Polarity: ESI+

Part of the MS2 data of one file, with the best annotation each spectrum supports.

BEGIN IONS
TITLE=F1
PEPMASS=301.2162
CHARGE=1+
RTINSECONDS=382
67.0542 40 C5H7+
81.0699 68 C6H9+
91.0545 64 C7H7+
93.0702 60 C7H9+
95.0855 48 C7H11+
105.0698 48 C8H9+
117.0702 68 C9H9+
133.1013 52 C10H13+
143.0856 48 C11H11+
145.1017 52 C11H13+
155.0854 38 C12H11+
159.1169 37 C12H15+
283.2056 68 C20H27O+
298.1064 36
301.2158 100 C20H29O2+ (precursor)
END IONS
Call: Ion formula C20H29O2+; adduct and structure open.

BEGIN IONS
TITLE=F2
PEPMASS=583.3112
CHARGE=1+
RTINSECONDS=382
67.0542 35 C5H7+
69.0335 19 C4H5O+
79.0542 30 C6H7+
81.0699 45 C6H9+
85.0284 70 C4H5O2+
91.0543 60 C7H7+
93.0699 37 C7H9+
95.0491 15 C6H7O+
95.0854 39 C7H11+
105.0699 48 C8H9+
107.0857 25 C8H11+
117.0698 35 C9H9+
119.0852 26 C9H11+
129.0699 26 C10H9+
131.0856 57 C10H11+
133.1012 26 C10H13+
141.0700 21 C11H9+
143.0857 39 C11H11+
145.1011 33 C11H13+
155.0859 25 C12H11+
157.1012 24 C12H13+
159.1168 16 C12H15+
169.1014 19 C13H13+
171.1170 18 C13H15+
173.1328 21 C13H17+
181.1011 25 C14H13+
183.1170 22 C14H15+
185.1324 17 C14H17+
195.1168 17 C15H15+
223.1489 16 C17H19+
225.1638 20 C17H21+
237.1642 16 C18H21+
255.2117 16 C19H27+
265.1951 72 C20H25+
283.2061 100 C20H27O+
301.2139 21
END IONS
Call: Ion formula C30H47O11+; adduct and structure open.

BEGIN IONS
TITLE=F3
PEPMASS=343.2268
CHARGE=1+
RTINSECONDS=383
91.0541 50 C7H7+
93.0697 55 C7H9+
95.0860 77 C7H11+
107.0858 43 C8H11+
117.0699 44 C9H9+
119.0859 45 C9H11+
131.0860 64 C10H11+
167.1169 39
171.0824 37
237.1633 50 C18H21+
279.0379 35
283.2060 100 C20H27O+
END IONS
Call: Ion formula C22H31O3+; adduct and structure open.
Structure candidates, most likely first: C=C1C(=O)C23CCC4C(C)(COC(C)=O)CCCC4(C)C2CCC1(O)C3 as [M+H-H2O]+: 13% | Trimegestone, CC(O)C(=O)C1(C)CCC2C3CCC4=CC(=O)CCC4=C3CCC21C as [M+H]+: 3% | not listed: 84%

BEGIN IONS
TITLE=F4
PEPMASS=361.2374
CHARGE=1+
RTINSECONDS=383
55.0541 14 C4H7+
67.0542 45 C5H7+
69.0699 27 C5H9+
79.0543 35 C6H7+
81.0699 54 C6H9+
91.0542 80 C7H7+
93.0698 49 C7H9+
95.0491 13 C6H7O+
95.0854 77 C7H11+
97.0647 14 C6H9O+
105.0700 54 C8H9+
107.0856 27 C8H11+
117.0698 59 C9H9+
119.0855 33 C9H11+
129.0700 47 C10H9+
131.0856 71 C10H11+
133.1014 35 C10H13+
141.0704 22
143.0855 47 C11H11+
145.1014 36 C11H13+
155.0854 18 C12H11+
157.1014 30 C12H13+
159.1172 19 C12H15+
169.1017 23 C13H13+
171.1174 27 C13H15+
173.1326 25 C13H17+
181.1018 14
183.1180 24
185.1329 22 C14H17+
189.1278 17 C13H17O+
223.1483 17
225.1638 20 C17H21+
255.2110 39 C19H27+
265.1954 58
283.2057 93 C20H27O+
301.2161 100 C20H29O2+
END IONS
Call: Level 3: related to the [M+H]+ ion of Pregnenolone acetate, CC(=O)OC1CCC2(C)C(=CCC3C2CCC2(C)C(C(C)=O)CCC32)C1, with +O -CH2 (+1.9793 Da). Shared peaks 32, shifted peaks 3. Formula C22H32O4, [M+H]+. The formula is firmer than the structure.

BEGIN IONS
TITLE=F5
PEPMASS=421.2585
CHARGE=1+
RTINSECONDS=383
67.0545 42 C5H7+
73.0886 11
79.0543 28 C6H7+
81.0699 41 C6H9+
91.0544 55 C7H7+
93.0700 45 C7H9+
95.0856 51 C7H11+
105.0700 42 C8H9+
107.0857 15 C8H11+
113.9346 14
117.0701 24 C9H9+
119.0860 23 C9H11+
129.0696 31 C10H9+
131.0855 65 C10H11+
133.1015 27 C10H13+
141.0711 21
143.0856 30 C11H11+
145.1017 24 C11H13+
155.0852 14 C12H11+
157.1019 28 C12H13+
169.1020 20 C13H13+
171.1163 15 C13H15+
173.1332 27 C13H17+
181.1017 17 C14H13+
183.1171 14 C14H15+
189.1288 17
197.1326 17 C15H17+
209.1336 17
255.2113 21 C19H27+
265.1956 54
283.2056 100 C20H27O+
END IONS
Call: Ion formula C24H37O6+; adduct and structure open.

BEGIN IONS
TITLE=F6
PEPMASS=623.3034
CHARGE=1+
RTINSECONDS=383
203.0527 12 C6H12NaO6+
383.2192 8 C22H32NaO4+
443.2401 4 C24H36NaO6+
503.2623 4 C26H40NaO8+
563.2828 58 C28H44NaO10+
564.2889 3
623.3038 100 C30H48NaO12+ (precursor)
END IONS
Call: Ion C30H48NaO12+, likely [M+Na]+ of C30H48O12; structure open. Likely class: Prenol lipids.

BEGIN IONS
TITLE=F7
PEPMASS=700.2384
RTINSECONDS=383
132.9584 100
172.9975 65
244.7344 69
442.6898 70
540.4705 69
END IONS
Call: No confident match or formula.

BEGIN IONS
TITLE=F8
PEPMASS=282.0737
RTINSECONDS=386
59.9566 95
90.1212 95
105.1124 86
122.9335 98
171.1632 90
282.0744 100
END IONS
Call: Not annotated.

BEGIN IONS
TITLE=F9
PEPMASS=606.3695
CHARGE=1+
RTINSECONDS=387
87.0440 100 C4H7O2+
89.0597 15 C4H9O2+
133.0859 7 C6H13O3+
END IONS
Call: Ion C26H56NO14+, likely [M+NH4]+ of C26H52O14; structure open. Likely class: Carboxylic acids and derivatives.
Structure candidates for C26H52O14 [M+NH4]+, most likely first: CC(=O)OCCOCCOCCOCCOCCOCCOCCOCCOCCOCCOCCOCCO (in silico): 23% | not listed: 77%

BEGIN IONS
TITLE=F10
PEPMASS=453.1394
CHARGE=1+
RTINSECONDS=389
189.0542 13 C11H9O3+
199.0764 11
205.0482 20
245.0809 100 C14H13O4+
273.0750 28 C15H13O5+
END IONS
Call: Ion formula C21H25O11+; adduct and structure open.

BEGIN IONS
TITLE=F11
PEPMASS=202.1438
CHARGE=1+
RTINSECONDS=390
86.0601 100 C4H8NO+
87.0439 19 C4H7O2+
102.1205 11
180.8811 11
END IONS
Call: Ion C10H20NO3+, likely [M+H]+ of C10H19NO3; structure open.
Structure candidates for C10H19NO3 [M+H]+, most likely first: GABA-C6:0, CCCCCC(=O)NCCCC(=O)O (in silico): 10% | not listed: 90%

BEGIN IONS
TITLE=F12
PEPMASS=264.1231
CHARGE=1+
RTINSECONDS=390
133.0522 9
148.0757 6 C9H10NO+
158.0601 20 C10H8NO+
161.0473 8
176.0706 100 C10H10NO2+
228.1022 5 C14H14NO2+
246.1128 4 C14H16NO3+
END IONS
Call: Ion C14H18NO4+, likely [M+H]+ of C14H17NO4; structure open.
